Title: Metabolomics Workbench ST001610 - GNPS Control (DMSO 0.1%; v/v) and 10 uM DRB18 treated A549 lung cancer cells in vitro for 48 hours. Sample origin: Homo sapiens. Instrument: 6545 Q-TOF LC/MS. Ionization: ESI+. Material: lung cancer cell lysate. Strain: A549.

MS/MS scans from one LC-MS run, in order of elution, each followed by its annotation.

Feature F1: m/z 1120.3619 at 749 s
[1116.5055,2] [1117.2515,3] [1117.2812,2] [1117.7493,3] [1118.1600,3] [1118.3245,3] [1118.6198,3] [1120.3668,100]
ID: No annotation.

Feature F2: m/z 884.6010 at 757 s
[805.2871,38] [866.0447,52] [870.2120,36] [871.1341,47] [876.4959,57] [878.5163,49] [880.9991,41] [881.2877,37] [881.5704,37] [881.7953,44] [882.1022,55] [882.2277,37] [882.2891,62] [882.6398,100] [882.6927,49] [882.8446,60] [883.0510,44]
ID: No confident match or formula.

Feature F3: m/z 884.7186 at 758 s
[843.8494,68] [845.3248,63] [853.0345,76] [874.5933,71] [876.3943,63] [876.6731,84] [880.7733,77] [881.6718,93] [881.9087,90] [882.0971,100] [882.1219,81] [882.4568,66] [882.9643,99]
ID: Unknown.

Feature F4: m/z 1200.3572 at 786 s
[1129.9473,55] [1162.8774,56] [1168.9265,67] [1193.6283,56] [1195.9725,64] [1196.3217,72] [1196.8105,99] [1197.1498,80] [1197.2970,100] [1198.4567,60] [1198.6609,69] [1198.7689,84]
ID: Unknown.

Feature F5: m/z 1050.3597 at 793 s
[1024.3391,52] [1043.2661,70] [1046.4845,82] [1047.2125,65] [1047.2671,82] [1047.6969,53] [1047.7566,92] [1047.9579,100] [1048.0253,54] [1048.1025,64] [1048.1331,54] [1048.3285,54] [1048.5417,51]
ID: Unassigned.

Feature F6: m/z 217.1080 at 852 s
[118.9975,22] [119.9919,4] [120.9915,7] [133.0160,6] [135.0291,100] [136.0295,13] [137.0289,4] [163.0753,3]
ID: Unassigned.

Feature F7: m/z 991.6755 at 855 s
[104.1069,30][C5H14NO+] [184.0728,18][C5H15NO4P+] [478.3273,3] [496.3405,100] [497.3417,24] [991.6749,8][precursor]
ID: The ion is C48H101N2O14P2+. Class: Glycerophospholipids. Estimated probability 0.98.
